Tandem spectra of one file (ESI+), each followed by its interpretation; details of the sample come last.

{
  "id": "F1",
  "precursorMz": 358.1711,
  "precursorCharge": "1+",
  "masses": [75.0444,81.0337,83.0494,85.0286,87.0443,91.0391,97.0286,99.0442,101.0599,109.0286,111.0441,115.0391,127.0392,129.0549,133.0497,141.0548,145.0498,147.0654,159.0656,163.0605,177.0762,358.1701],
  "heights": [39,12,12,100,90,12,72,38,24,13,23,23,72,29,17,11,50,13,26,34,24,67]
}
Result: Ion C13H28NO10+, likely [M+NH4]+ of C13H24O10; structure open. Likely class: Organooxygen compounds. (p = 0.99). RT 0.9 min.
Fragment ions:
- m/z 75.0444 C3H7O2+
- m/z 81.0337 C5H5O+
- m/z 83.0494 C5H7O+
- m/z 85.0286 C4H5O2+
- m/z 87.0443 C4H7O2+
- m/z 91.0391 C3H7O3+
- m/z 97.0286 C5H5O2+
- m/z 99.0442 C5H7O2+
- m/z 101.0599 C5H9O2+
- m/z 109.0286 C6H5O2+
- m/z 111.0441 C6H7O2+
- m/z 115.0391 C5H7O3+
- m/z 127.0392 C6H7O3+
- m/z 129.0549 C6H9O3+
- m/z 133.0497 C5H9O4+
- m/z 141.0548 C7H9O3+
- m/z 145.0498 C6H9O4+
- m/z 147.0654 C6H11O4+
- m/z 159.0656 C7H11O4+
- m/z 163.0605 C6H11O5+
- m/z 177.0762 C7H13O5+
- m/z 358.1701 precursor

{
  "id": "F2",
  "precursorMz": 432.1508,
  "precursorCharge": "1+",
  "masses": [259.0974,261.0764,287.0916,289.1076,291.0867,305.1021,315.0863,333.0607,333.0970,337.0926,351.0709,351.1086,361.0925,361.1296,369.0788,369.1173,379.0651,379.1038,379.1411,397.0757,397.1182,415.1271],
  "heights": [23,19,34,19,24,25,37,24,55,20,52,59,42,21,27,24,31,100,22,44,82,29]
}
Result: Ion C18H26NO11+, likely [M+NH4]+ of C18H22O11; structure open. (p = 0.95). RT 1.4 min.
Fragment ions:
- m/z 259.0974 C15H15O4+
- m/z 287.0916 C16H15O5+
- m/z 289.1076 C16H17O5+
- m/z 291.0867 C15H15O6+
- m/z 305.1021 C16H17O6+
- m/z 315.0863 C17H15O6+
- m/z 333.0607 C16H13O8+ (loss of C2H13NO3)
- m/z 333.0970 C17H17O7+ (loss of CH9NO4)
- m/z 337.0926 C16H17O8+ (loss of C2H9NO3)
- m/z 351.0709 C16H15O9+ (loss of C2H11NO2)
- m/z 351.1086 C17H19O8+ (loss of CH7NO3)
- m/z 361.0925 C18H17O8+ (loss of H9NO3)
- m/z 369.1173 C17H21O9+ (loss of CH5NO2)
- m/z 379.1038 C18H19O9+ (loss of 2 H2O + NH3)

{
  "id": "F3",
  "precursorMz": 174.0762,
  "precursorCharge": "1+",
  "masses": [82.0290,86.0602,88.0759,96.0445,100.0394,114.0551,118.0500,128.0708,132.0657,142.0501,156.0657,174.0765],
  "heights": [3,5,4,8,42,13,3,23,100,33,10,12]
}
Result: Ion C7H12NO4+, likely [M+H]+ of C7H11NO4; structure open. (p = 0.90). RT 1.3 min.
Fragment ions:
- m/z 86.0602 C4H8NO+ (loss of C3H4O3)
- m/z 96.0445 C5H6NO+ (loss of C2H6O3)
- m/z 100.0394 C4H6NO2+ (loss of C3H6O2)
- m/z 114.0551 C5H8NO2+ (loss of C2H4O2)
- m/z 128.0708 C6H10NO2+ (loss of CH2O2)
- m/z 132.0657 C5H10NO3+ (loss of C2H2O)
- m/z 142.0501 C6H8NO3+ (loss of CH4O)
- m/z 156.0657 C7H10NO3+ (loss of H2O)
- m/z 174.0765 precursor

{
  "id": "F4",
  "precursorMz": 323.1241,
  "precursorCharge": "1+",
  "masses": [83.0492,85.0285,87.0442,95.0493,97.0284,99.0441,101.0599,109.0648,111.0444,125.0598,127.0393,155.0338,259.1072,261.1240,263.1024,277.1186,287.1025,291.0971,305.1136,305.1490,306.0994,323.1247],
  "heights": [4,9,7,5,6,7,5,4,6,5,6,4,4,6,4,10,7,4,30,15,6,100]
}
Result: The ion is C15H19N2O6+. (p = 0.98). RT 1.1 min.
Fragment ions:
- m/z 83.0492 C5H7O+
- m/z 85.0285 C4H5O2+
- m/z 87.0442 C4H7O2+
- m/z 95.0493 C6H7O+
- m/z 97.0284 C5H5O2+
- m/z 99.0441 C5H7O2+
- m/z 101.0599 C5H9O2+
- m/z 109.0648 C7H9O+
- m/z 111.0444 C6H7O2+
- m/z 125.0598 C7H9O2+
- m/z 127.0393 C6H7O3+
- m/z 155.0338 C7H7O4+
- m/z 259.1072 C14H15N2O3+ (loss of CH2O2 + H2O)
- m/z 261.1240 C14H17N2O3+ (loss of CH2O3)
- m/z 263.1024 C13H15N2O4+ (loss of C2H4O2)
- m/z 277.1186 C14H17N2O4+ (loss of CH2O2)
- m/z 287.1025 C15H15N2O4+ (loss of 2 H2O)
- m/z 291.0971 C14H15N2O5+ (loss of CH4O)
- m/z 305.1136 C15H17N2O5+ (loss of H2O)
- m/z 323.1247 precursor

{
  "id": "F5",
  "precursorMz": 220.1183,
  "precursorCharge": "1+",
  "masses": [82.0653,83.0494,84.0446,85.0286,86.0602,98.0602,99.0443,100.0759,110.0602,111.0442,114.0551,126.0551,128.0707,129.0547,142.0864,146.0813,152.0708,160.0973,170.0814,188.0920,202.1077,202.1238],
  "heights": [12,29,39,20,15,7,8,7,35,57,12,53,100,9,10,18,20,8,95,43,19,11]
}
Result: Ion C9H18NO5+, likely [M+H]+ of C9H17NO5; structure open. Likely class: Organooxygen compounds. (p = 0.99). RT 1.1 min.
Fragment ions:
- m/z 82.0653 C5H8N+
- m/z 83.0494 C5H7O+
- m/z 84.0446 C4H6NO+
- m/z 85.0286 C4H5O2+
- m/z 86.0602 C4H8NO+
- m/z 98.0602 C5H8NO+
- m/z 99.0443 C5H7O2+
- m/z 100.0759 C5H10NO+
- m/z 110.0602 C6H8NO+
- m/z 111.0442 C6H7O2+
- m/z 114.0551 C5H8NO2+
- m/z 126.0551 C6H8NO2+ (loss of C3H10O3)
- m/z 128.0707 C6H10NO2+ (loss of C3H8O3)
- m/z 129.0547 C6H9O3+ (loss of C3H9NO2)
- m/z 142.0864 C7H12NO2+ (loss of C2H6O3)
- m/z 146.0813 C6H12NO3+ (loss of C3H6O2)
- m/z 152.0708 C8H10NO2+ (loss of CH8O3)
- m/z 160.0973 C7H14NO3+ (loss of C2H4O2)
- m/z 170.0814 C8H12NO3+ (loss of CH6O2)
- m/z 188.0920 C8H14NO4+ (loss of CH4O)
- m/z 202.1077 C9H16NO4+ (loss of H2O)

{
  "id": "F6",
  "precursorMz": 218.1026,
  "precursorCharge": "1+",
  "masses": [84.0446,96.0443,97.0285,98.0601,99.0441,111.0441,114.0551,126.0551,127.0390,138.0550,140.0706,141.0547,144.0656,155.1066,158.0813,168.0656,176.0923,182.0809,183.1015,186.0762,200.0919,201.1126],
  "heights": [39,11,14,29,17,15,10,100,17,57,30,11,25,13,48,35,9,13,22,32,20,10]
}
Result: The ion is C9H16NO5+. (p = 1.00). RT 1.2 min.
Fragment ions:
- m/z 84.0446 C4H6NO+
- m/z 96.0443 C5H6NO+
- m/z 97.0285 C5H5O2+
- m/z 98.0601 C5H8NO+
- m/z 99.0441 C5H7O2+
- m/z 111.0441 C6H7O2+
- m/z 114.0551 C5H8NO2+
- m/z 126.0551 C6H8NO2+ (loss of C3H8O3)
- m/z 127.0390 C6H7O3+ (loss of C3H9NO2)
- m/z 138.0550 C7H8NO2+ (loss of C2H8O3)
- m/z 140.0706 C7H10NO2+ (loss of C2H6O3)
- m/z 141.0547 C7H9O3+ (loss of C2H7NO2)
- m/z 144.0656 C6H10NO3+ (loss of C3H6O2)
- m/z 158.0813 C7H12NO3+ (loss of C2H4O2)
- m/z 168.0656 C8H10NO3+ (loss of CH6O2)
- m/z 176.0923 C7H14NO4+ (loss of C2H2O)
- m/z 182.0809 C9H12NO3+ (loss of 2 H2O)
- m/z 186.0762 C8H12NO4+ (loss of CH4O)
- m/z 200.0919 C9H14NO4+ (loss of H2O)

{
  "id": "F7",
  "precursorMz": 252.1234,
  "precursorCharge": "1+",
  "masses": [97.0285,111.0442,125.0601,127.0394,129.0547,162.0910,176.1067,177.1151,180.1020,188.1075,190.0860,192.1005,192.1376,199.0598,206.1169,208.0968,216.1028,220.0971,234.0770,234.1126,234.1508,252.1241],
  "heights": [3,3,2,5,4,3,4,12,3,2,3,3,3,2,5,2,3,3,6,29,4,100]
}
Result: The ion is C13H18NO4+. (p = 1.00). RT 1.0 min.
Fragment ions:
- m/z 97.0285 C5H5O2+
- m/z 111.0442 C6H7O2+
- m/z 125.0601 C7H9O2+
- m/z 127.0394 C6H7O3+
- m/z 129.0547 C6H9O3+
- m/z 162.0910 C10H12NO+ (loss of C3H6O3)
- m/z 176.1067 C11H14NO+ (loss of C2H4O3)
- m/z 177.1151 C11H15NO+•
- m/z 180.1020 C10H14NO2+ (loss of C3H4O2)
- m/z 188.1075 C12H14NO+ (loss of CH2O2 + H2O)
- m/z 190.0860 C11H12NO2+ (loss of C2H6O2)
- m/z 206.1169 C12H16NO2+ (loss of CH2O2)
- m/z 208.0968 C11H14NO3+ (loss of C2H4O)
- m/z 216.1028 C13H14NO2+ (loss of 2 H2O)
- m/z 220.0971 C12H14NO3+ (loss of CH4O)
- m/z 234.1126 C13H16NO3+ (loss of H2O)
- m/z 252.1241 precursor

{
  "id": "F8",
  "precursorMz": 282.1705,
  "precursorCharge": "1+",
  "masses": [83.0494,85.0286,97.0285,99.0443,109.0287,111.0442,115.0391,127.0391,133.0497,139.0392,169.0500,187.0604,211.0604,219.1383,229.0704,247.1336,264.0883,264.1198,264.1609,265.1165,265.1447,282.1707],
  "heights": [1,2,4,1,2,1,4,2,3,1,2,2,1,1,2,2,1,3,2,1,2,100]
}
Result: The ion is C15H24NO4+. (p = 0.91). RT 0.8 min.
Fragment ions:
- m/z 83.0494 C5H7O+
- m/z 85.0286 C4H5O2+
- m/z 97.0285 C5H5O2+
- m/z 99.0443 C5H7O2+
- m/z 109.0287 C6H5O2+
- m/z 111.0442 C6H7O2+
- m/z 115.0391 C5H7O3+
- m/z 127.0391 C6H7O3+
- m/z 133.0497 C5H9O4+
- m/z 139.0392 C7H7O3+
- m/z 169.0500 C8H9O4+
- m/z 219.1383 C14H19O2+ (loss of CH5NO2)
- m/z 247.1336 C15H19O3+ (loss of H2O + NH3)
- m/z 265.1447 C15H21O4+ (loss of NH3)
- m/z 282.1707 precursor

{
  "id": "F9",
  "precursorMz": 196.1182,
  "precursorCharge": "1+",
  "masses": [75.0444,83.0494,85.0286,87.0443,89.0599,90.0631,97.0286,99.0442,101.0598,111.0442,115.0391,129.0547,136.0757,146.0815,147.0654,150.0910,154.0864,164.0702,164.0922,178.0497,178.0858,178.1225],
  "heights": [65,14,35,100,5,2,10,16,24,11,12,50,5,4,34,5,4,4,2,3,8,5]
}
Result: Ion C7H18NO5+, likely [M+NH4]+ of C7H14O5; structure open. Likely class: Organooxygen compounds. (p = 0.96). RT 0.9 min.
Chance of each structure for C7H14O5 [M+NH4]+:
- 2-(dimethoxymethyl)oxolane-3,4-diol, COC(OC)C1OCC(O)C1O: 0.04
- 5-(hydroxymethyl)-2,4-dimethoxyoxolan-3-ol, COC1OC(CO)C(OC)C1O: 0.03
- 2-(hydroxymethyl)-4,5-dimethoxyoxolan-3-ol, COC1OC(CO)C(O)C1OC: 0.03
- something else: 0.90
Fragment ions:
- m/z 75.0444 C3H7O2+
- m/z 83.0494 C5H7O+
- m/z 85.0286 C4H5O2+
- m/z 87.0443 C4H7O2+
- m/z 89.0599 C4H9O2+
- m/z 97.0286 C5H5O2+ (loss of C2H13NO3)
- m/z 99.0442 C5H7O2+ (loss of C2H11NO3)
- m/z 101.0598 C5H9O2+ (loss of C2H9NO3)
- m/z 111.0442 C6H7O2+ (loss of CH11NO3)
- m/z 115.0391 C5H7O3+ (loss of C2H11NO2)
- m/z 129.0547 C6H9O3+ (loss of CH9NO2)
- m/z 147.0654 C6H11O4+ (loss of CH7NO)

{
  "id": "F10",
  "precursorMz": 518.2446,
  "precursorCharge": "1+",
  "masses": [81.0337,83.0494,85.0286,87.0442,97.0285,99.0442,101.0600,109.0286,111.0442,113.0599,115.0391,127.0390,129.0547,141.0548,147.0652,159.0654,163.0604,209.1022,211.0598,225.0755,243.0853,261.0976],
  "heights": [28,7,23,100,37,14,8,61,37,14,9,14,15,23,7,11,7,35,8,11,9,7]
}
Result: Ion C20H40NO14+, likely [M+NH4]+ of C20H36O14; structure open. (p = 0.98). RT 1.0 min.
Fragment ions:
- m/z 81.0337 C5H5O+
- m/z 83.0494 C5H7O+
- m/z 85.0286 C4H5O2+
- m/z 87.0442 C4H7O2+
- m/z 97.0285 C5H5O2+
- m/z 99.0442 C5H7O2+
- m/z 101.0600 C5H9O2+
- m/z 109.0286 C6H5O2+
- m/z 111.0442 C6H7O2+
- m/z 113.0599 C6H9O2+
- m/z 115.0391 C5H7O3+
- m/z 127.0390 C6H7O3+
- m/z 129.0547 C6H9O3+
- m/z 141.0548 C7H9O3+
- m/z 147.0652 C6H11O4+
- m/z 159.0654 C7H11O4+
- m/z 163.0604 C6H11O5+
- m/z 209.1022 C8H17O6+
- m/z 211.0598 C10H11O5+
- m/z 225.0755 C11H13O5+
- m/z 261.0976 C11H17O7+

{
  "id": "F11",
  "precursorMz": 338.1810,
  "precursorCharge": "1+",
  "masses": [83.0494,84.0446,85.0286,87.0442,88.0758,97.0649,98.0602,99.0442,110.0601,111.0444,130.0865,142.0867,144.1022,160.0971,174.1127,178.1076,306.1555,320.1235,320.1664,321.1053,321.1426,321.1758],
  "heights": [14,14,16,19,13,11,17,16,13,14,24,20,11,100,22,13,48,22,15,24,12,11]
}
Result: Ion C14H28NO8+, likely [M+H]+ of C14H27NO8; structure open. Likely class: Organooxygen compounds. (p = 0.93). RT 1.0 min.
Fragment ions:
- m/z 83.0494 C5H7O+
- m/z 84.0446 C4H6NO+
- m/z 85.0286 C4H5O2+
- m/z 87.0442 C4H7O2+
- m/z 88.0758 C4H10NO+
- m/z 97.0649 C6H9O+
- m/z 98.0602 C5H8NO+
- m/z 99.0442 C5H7O2+
- m/z 110.0601 C6H8NO+
- m/z 111.0444 C6H7O2+
- m/z 130.0865 C6H12NO2+
- m/z 142.0867 C7H12NO2+
- m/z 144.1022 C7H14NO2+
- m/z 160.0971 C7H14NO3+
- m/z 174.1127 C8H16NO3+
- m/z 178.1076 C7H16NO4+
- m/z 306.1555 C13H24NO7+ (loss of CH4O)

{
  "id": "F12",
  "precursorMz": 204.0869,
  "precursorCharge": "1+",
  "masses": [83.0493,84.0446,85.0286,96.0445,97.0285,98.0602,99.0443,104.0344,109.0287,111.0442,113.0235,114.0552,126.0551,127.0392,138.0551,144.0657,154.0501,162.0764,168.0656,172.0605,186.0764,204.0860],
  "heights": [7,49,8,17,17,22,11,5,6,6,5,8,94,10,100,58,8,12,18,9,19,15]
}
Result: The ion is C8H14NO5+. May be an in-source fragment. (p = 1.00). RT 0.9 min.
Fragment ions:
- m/z 83.0493 C5H7O+
- m/z 84.0446 C4H6NO+
- m/z 85.0286 C4H5O2+
- m/z 96.0445 C5H6NO+
- m/z 97.0285 C5H5O2+
- m/z 98.0602 C5H8NO+
- m/z 99.0443 C5H7O2+
- m/z 104.0344 C3H6NO3+
- m/z 109.0287 C6H5O2+ (loss of C2H9NO3)
- m/z 111.0442 C6H7O2+ (loss of C2H7NO3)
- m/z 113.0235 C5H5O3+ (loss of C3H9NO2)
- m/z 114.0552 C5H8NO2+ (loss of C3H6O3)
- m/z 126.0551 C6H8NO2+ (loss of C2H6O3)
- m/z 127.0392 C6H7O3+ (loss of C2H7NO2)
- m/z 138.0551 C7H8NO2+ (loss of CH6O3)
- m/z 144.0657 C6H10NO3+ (loss of C2H4O2)
- m/z 154.0501 C7H8NO3+ (loss of CH6O2)
- m/z 162.0764 C6H12NO4+ (loss of C2H2O)
- m/z 168.0656 C8H10NO3+ (loss of 2 H2O)
- m/z 172.0605 C7H10NO4+ (loss of CH4O)
- m/z 186.0764 C8H12NO4+ (loss of H2O)
- m/z 204.0860 precursor

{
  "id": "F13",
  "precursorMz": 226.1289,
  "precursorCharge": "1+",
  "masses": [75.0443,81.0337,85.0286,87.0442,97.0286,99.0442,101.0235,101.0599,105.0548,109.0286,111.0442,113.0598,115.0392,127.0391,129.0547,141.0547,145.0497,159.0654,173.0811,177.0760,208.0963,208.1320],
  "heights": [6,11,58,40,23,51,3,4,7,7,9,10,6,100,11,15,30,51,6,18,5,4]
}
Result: Ion C8H20NO6+, likely [M+NH4]+ of C8H16O6; structure open. Likely class: Organooxygen compounds. (p = 0.99). RT 0.9 min.
Fragment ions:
- m/z 75.0443 C3H7O2+
- m/z 81.0337 C5H5O+
- m/z 85.0286 C4H5O2+
- m/z 87.0442 C4H7O2+
- m/z 97.0286 C5H5O2+
- m/z 99.0442 C5H7O2+
- m/z 105.0548 C4H9O3+
- m/z 109.0286 C6H5O2+
- m/z 111.0442 C6H7O2+
- m/z 113.0598 C6H9O2+
- m/z 115.0392 C5H7O3+
- m/z 127.0391 C6H7O3+ (loss of C2H13NO3)
- m/z 129.0547 C6H9O3+ (loss of C2H11NO3)
- m/z 141.0547 C7H9O3+ (loss of CH11NO3)
- m/z 145.0497 C6H9O4+ (loss of C2H11NO2)
- m/z 159.0654 C7H11O4+ (loss of CH9NO2)
- m/z 173.0811 C8H13O4+ (loss of 2 H2O + NH3)
- m/z 177.0760 C7H13O5+ (loss of CH7NO)

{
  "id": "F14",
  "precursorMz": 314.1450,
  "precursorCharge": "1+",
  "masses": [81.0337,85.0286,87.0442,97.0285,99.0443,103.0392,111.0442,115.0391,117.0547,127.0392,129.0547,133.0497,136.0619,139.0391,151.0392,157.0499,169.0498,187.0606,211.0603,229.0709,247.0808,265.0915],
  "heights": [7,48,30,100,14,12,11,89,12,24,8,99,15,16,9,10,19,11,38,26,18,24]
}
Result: Ion C11H24NO9+, likely [M+NH4]+ of C11H20O9; structure open. (p = 0.98). RT 0.9 min.
Fragment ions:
- m/z 81.0337 C5H5O+
- m/z 85.0286 C4H5O2+
- m/z 87.0442 C4H7O2+
- m/z 97.0285 C5H5O2+
- m/z 99.0443 C5H7O2+
- m/z 103.0392 C4H7O3+
- m/z 111.0442 C6H7O2+
- m/z 115.0391 C5H7O3+
- m/z 117.0547 C5H9O3+
- m/z 127.0392 C6H7O3+
- m/z 129.0547 C6H9O3+
- m/z 133.0497 C5H9O4+
- m/z 139.0391 C7H7O3+
- m/z 151.0392 C8H7O3+
- m/z 157.0499 C7H9O4+
- m/z 169.0498 C8H9O4+
- m/z 187.0606 C8H11O5+
- m/z 211.0603 C10H11O5+
- m/z 229.0709 C10H13O6+ (loss of CH11NO3)
- m/z 247.0808 C10H15O7+ (loss of CH9NO2)
- m/z 265.0915 C10H17O8+ (loss of CH7NO)

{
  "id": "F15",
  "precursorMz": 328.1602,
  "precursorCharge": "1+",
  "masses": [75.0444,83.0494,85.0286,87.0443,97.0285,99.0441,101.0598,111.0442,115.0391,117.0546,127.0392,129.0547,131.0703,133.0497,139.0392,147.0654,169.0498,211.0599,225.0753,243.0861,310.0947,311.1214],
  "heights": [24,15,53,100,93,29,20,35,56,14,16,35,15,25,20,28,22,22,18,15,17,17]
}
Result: Ion C12H26NO9+, likely [M+NH4]+ of C12H22O9; structure open. Likely class: Organooxygen compounds. (p = 0.98). RT 1.0 min.
Fragment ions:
- m/z 75.0444 C3H7O2+
- m/z 83.0494 C5H7O+
- m/z 85.0286 C4H5O2+
- m/z 87.0443 C4H7O2+
- m/z 97.0285 C5H5O2+
- m/z 99.0441 C5H7O2+
- m/z 101.0598 C5H9O2+
- m/z 111.0442 C6H7O2+
- m/z 115.0391 C5H7O3+
- m/z 117.0546 C5H9O3+
- m/z 127.0392 C6H7O3+
- m/z 129.0547 C6H9O3+
- m/z 131.0703 C6H11O3+
- m/z 133.0497 C5H9O4+
- m/z 139.0392 C7H7O3+
- m/z 147.0654 C6H11O4+
- m/z 169.0498 C8H9O4+
- m/z 211.0599 C10H11O5+
- m/z 225.0753 C11H13O5+
- m/z 243.0861 C11H15O6+ (loss of CH11NO3)

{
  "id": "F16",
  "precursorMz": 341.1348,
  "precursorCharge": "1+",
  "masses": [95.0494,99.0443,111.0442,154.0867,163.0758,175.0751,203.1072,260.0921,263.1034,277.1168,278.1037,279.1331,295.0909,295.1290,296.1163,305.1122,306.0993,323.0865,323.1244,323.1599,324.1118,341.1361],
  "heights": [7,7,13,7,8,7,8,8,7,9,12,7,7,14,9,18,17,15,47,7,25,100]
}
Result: The ion is C15H21N2O7+. (p = 0.99). RT 1.3 min.
Fragment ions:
- m/z 95.0494 C6H7O+
- m/z 99.0443 C5H7O2+
- m/z 111.0442 C6H7O2+
- m/z 154.0867 C8H12NO2+
- m/z 163.0758 C10H11O2+
- m/z 175.0751 C11H11O2+
- m/z 203.1072 C13H15O2+
- m/z 260.0921 C14H14NO4+ (loss of CH7NO3)
- m/z 263.1034 C13H15N2O4+ (loss of C2H6O3)
- m/z 295.1290 C14H19N2O5+ (loss of CH2O2)
- m/z 323.1244 C15H19N2O6+ (loss of H2O)
- m/z 341.1361 precursor

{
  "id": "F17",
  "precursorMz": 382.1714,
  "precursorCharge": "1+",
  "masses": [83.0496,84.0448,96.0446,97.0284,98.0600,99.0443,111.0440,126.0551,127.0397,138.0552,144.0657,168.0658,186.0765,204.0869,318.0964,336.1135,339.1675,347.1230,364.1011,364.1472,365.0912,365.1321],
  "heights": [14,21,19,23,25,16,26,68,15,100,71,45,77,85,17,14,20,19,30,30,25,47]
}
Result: Ion C15H28NO10+, likely [M+H]+ of C15H27NO10; structure open. Likely class: Organooxygen compounds. (p = 0.96). RT 1.2 min.
Fragment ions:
- m/z 83.0496 C5H7O+
- m/z 84.0448 C4H6NO+
- m/z 96.0446 C5H6NO+
- m/z 97.0284 C5H5O2+
- m/z 98.0600 C5H8NO+
- m/z 99.0443 C5H7O2+
- m/z 111.0440 C6H7O2+
- m/z 126.0551 C6H8NO2+
- m/z 127.0397 C6H7O3+
- m/z 138.0552 C7H8NO2+
- m/z 144.0657 C6H10NO3+
- m/z 168.0658 C8H10NO3+
- m/z 186.0765 C8H12NO4+
- m/z 204.0869 C8H14NO5+

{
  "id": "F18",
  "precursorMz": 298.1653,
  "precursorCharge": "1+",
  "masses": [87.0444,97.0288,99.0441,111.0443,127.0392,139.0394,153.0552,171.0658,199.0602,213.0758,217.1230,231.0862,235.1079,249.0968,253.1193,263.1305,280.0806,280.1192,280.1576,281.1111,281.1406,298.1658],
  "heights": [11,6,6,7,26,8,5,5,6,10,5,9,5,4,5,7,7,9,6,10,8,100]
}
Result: The ion is C15H24NO5+. Another ion of the same compound would help confirm this. (p = 0.95). RT 1.3 min.
Fragment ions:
- m/z 87.0444 C4H7O2+
- m/z 97.0288 C5H5O2+
- m/z 99.0441 C5H7O2+
- m/z 111.0443 C6H7O2+
- m/z 127.0392 C6H7O3+
- m/z 139.0394 C7H7O3+
- m/z 153.0552 C8H9O3+
- m/z 171.0658 C8H11O4+
- m/z 199.0602 C9H11O5+ (loss of C6H13N)
- m/z 213.0758 C10H13O5+ (loss of C5H11N)
- m/z 217.1230 C14H17O2+ (loss of CH7NO3)
- m/z 298.1658 precursor

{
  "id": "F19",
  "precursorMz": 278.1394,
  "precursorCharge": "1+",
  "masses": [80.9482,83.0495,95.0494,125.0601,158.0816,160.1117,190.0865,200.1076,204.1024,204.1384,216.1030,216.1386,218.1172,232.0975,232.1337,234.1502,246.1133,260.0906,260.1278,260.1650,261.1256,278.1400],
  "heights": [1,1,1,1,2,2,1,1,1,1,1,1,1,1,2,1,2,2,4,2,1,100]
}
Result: The ion is C15H20NO4+. (p = 1.00). RT 0.8 min.
Fragment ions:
- m/z 83.0495 C5H7O+
- m/z 95.0494 C6H7O+
- m/z 125.0601 C7H9O2+
- m/z 158.0816 C7H12NO3+
- m/z 160.1117 C11H14N+
- m/z 190.0865 C11H12NO2+ (loss of C4H8O2)
- m/z 200.1076 C13H14NO+ (loss of C2H6O3)
- m/z 204.1024 C12H14NO2+ (loss of C3H6O2)
- m/z 204.1384 C13H18NO+ (loss of C2H2O3)
- m/z 216.1030 C13H14NO2+ (loss of C2H6O2)
- m/z 216.1386 C14H18NO+ (loss of CH2O3)
- m/z 218.1172 C13H16NO2+ (loss of C2H4O2)
- m/z 232.0975 C13H14NO3+ (loss of C2H6O)
- m/z 232.1337 C14H18NO2+ (loss of CH2O2)
- m/z 246.1133 C14H16NO3+ (loss of CH4O)
- m/z 260.1278 C15H18NO3+ (loss of H2O)
- m/z 278.1400 precursor

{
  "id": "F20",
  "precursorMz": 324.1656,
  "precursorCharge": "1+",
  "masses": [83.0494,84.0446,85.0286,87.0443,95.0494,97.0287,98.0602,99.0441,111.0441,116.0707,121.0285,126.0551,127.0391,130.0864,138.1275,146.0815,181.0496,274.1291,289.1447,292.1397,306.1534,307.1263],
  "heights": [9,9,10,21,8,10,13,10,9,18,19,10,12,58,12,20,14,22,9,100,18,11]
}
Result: The ion is C13H26NO8+. Likely class: Organooxygen compounds. (p = 1.00). RT 0.8 min.
Fragment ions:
- m/z 83.0494 C5H7O+
- m/z 84.0446 C4H6NO+
- m/z 85.0286 C4H5O2+
- m/z 87.0443 C4H7O2+
- m/z 95.0494 C6H7O+
- m/z 97.0287 C5H5O2+
- m/z 98.0602 C5H8NO+
- m/z 99.0441 C5H7O2+
- m/z 111.0441 C6H7O2+
- m/z 116.0707 C5H10NO2+
- m/z 121.0285 C7H5O2+
- m/z 126.0551 C6H8NO2+
- m/z 127.0391 C6H7O3+
- m/z 130.0864 C6H12NO2+
- m/z 138.1275 C9H16N+
- m/z 146.0815 C6H12NO3+
- m/z 274.1291 C12H20NO6+ (loss of CH6O2)
- m/z 292.1397 C12H22NO7+ (loss of CH4O)

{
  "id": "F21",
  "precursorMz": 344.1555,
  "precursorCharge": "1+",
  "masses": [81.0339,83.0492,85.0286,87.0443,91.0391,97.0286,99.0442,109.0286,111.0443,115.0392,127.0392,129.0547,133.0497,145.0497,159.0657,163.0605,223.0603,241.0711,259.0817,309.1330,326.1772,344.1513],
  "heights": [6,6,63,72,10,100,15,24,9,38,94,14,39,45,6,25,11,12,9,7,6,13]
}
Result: Ion C12H26NO10+, likely [M+NH4]+ of C12H22O10; structure open. Likely class: Organooxygen compounds. (p = 0.99). RT 0.9 min.
Fragment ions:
- m/z 81.0339 C5H5O+
- m/z 83.0492 C5H7O+
- m/z 85.0286 C4H5O2+
- m/z 87.0443 C4H7O2+
- m/z 91.0391 C3H7O3+
- m/z 97.0286 C5H5O2+
- m/z 99.0442 C5H7O2+
- m/z 109.0286 C6H5O2+
- m/z 111.0443 C6H7O2+
- m/z 115.0392 C5H7O3+
- m/z 127.0392 C6H7O3+
- m/z 129.0547 C6H9O3+
- m/z 133.0497 C5H9O4+
- m/z 145.0497 C6H9O4+
- m/z 159.0657 C7H11O4+
- m/z 163.0605 C6H11O5+
- m/z 241.0711 C11H13O6+
- m/z 259.0817 C11H15O7+ (loss of CH11NO3)

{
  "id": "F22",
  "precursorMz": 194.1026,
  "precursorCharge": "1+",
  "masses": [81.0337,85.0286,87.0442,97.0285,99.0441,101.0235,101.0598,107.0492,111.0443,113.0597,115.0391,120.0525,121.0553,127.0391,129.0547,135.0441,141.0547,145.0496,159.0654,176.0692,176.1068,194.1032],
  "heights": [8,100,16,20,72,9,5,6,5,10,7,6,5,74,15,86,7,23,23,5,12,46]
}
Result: Ion C7H16NO5+, likely [M+NH4]+ of C7H12O5; structure open. (p = 0.98). RT 1.0 min.
Fragment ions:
- m/z 81.0337 C5H5O+
- m/z 85.0286 C4H5O2+
- m/z 87.0442 C4H7O2+
- m/z 97.0285 C5H5O2+ (loss of C2H11NO3)
- m/z 99.0441 C5H7O2+ (loss of C2H9NO3)
- m/z 101.0235 C4H5O3+ (loss of C3H11NO2)
- m/z 101.0598 C5H9O2+ (loss of C2H7NO3)
- m/z 111.0443 C6H7O2+ (loss of CH9NO3)
- m/z 113.0597 C6H9O2+ (loss of CH7NO3)
- m/z 115.0391 C5H7O3+ (loss of C2H9NO2)
- m/z 127.0391 C6H7O3+ (loss of CH9NO2)
- m/z 129.0547 C6H9O3+ (loss of CH7NO2)
- m/z 141.0547 C7H9O3+ (loss of 2 H2O + NH3)
- m/z 145.0496 C6H9O4+ (loss of CH7NO)
- m/z 159.0654 C7H11O4+ (loss of H2O + NH3)
- m/z 194.1032 precursor

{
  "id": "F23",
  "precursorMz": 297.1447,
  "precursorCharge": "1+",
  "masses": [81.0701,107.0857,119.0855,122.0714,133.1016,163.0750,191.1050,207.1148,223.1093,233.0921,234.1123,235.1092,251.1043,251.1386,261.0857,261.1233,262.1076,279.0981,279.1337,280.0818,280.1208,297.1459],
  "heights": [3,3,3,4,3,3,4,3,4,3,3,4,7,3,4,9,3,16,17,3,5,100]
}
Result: The ion is C14H21N2O5+. Another ion of the same compound would help confirm this. (p = 0.92). RT 1.2 min.
Fragment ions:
- m/z 81.0701 C6H9+
- m/z 107.0857 C8H11+
- m/z 119.0855 C9H11+
- m/z 133.1016 C10H13+
- m/z 163.0750 C10H11O2+
- m/z 233.0921 C12H13N2O3+ (loss of C2H8O2)
- m/z 234.1123 C13H16NO3+ (loss of CH5NO2)
- m/z 251.1386 C13H19N2O3+ (loss of CH2O2)
- m/z 261.1233 C14H17N2O3+ (loss of 2 H2O)
- m/z 262.1076 C14H16NO4+ (loss of H2O + NH3)
- m/z 279.1337 C14H19N2O4+ (loss of H2O)
- m/z 297.1459 precursor

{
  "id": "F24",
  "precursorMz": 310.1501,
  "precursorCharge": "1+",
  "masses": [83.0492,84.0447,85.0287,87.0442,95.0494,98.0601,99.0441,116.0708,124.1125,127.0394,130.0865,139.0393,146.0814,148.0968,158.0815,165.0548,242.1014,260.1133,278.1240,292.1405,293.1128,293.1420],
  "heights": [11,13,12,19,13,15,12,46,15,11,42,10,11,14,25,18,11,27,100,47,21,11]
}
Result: Ion C12H24NO8+, likely [M+H]+ of C12H23NO8; structure open. (p = 0.97). RT 0.8 min.
Fragment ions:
- m/z 83.0492 C5H7O+
- m/z 84.0447 C4H6NO+
- m/z 85.0287 C4H5O2+
- m/z 87.0442 C4H7O2+
- m/z 95.0494 C6H7O+
- m/z 98.0601 C5H8NO+
- m/z 99.0441 C5H7O2+
- m/z 116.0708 C5H10NO2+
- m/z 124.1125 C8H14N+
- m/z 127.0394 C6H7O3+
- m/z 130.0865 C6H12NO2+
- m/z 139.0393 C7H7O3+
- m/z 146.0814 C6H12NO3+
- m/z 148.0968 C6H14NO3+
- m/z 158.0815 C7H12NO3+
- m/z 165.0548 C9H9O3+
- m/z 260.1133 C11H18NO6+ (loss of CH6O2)
- m/z 278.1240 C11H20NO7+ (loss of CH4O)

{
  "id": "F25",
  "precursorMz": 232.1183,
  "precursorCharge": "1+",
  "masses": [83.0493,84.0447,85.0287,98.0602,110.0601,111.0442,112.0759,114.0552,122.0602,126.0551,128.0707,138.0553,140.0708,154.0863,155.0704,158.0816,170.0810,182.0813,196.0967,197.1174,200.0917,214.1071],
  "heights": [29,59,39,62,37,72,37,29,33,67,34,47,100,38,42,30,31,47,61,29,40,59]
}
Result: The ion is C10H18NO5+. (p = 1.00). RT 1.1 min.
Fragment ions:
- m/z 83.0493 C5H7O+
- m/z 84.0447 C4H6NO+
- m/z 85.0287 C4H5O2+
- m/z 98.0602 C5H8NO+
- m/z 110.0601 C6H8NO+
- m/z 111.0442 C6H7O2+
- m/z 112.0759 C6H10NO+
- m/z 114.0552 C5H8NO2+
- m/z 122.0602 C7H8NO+
- m/z 126.0551 C6H8NO2+
- m/z 128.0707 C6H10NO2+
- m/z 138.0553 C7H8NO2+ (loss of C3H10O3)
- m/z 140.0708 C7H10NO2+ (loss of C3H8O3)
- m/z 154.0863 C8H12NO2+ (loss of C2H6O3)
- m/z 155.0704 C8H11O3+ (loss of C2H7NO2)
- m/z 158.0816 C7H12NO3+ (loss of C3H6O2)
- m/z 170.0810 C8H12NO3+ (loss of C2H6O2)
- m/z 182.0813 C9H12NO3+ (loss of CH6O2)
- m/z 196.0967 C10H14NO3+ (loss of 2 H2O)
- m/z 200.0917 C9H14NO4+ (loss of CH4O)
- m/z 214.1071 C10H16NO4+ (loss of H2O)

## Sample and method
Source given for the study: environmental samples
Instrument: Q Exactive
Preparation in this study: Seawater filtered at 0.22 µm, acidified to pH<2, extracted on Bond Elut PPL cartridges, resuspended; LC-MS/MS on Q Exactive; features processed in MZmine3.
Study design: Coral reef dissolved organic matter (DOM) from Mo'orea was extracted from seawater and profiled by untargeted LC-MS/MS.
Setting: coral reef, Mo'orea
Material: seawater DOM (PPL extract)
Method: Q Exactive LC-MS/MS, PPL extract
Project: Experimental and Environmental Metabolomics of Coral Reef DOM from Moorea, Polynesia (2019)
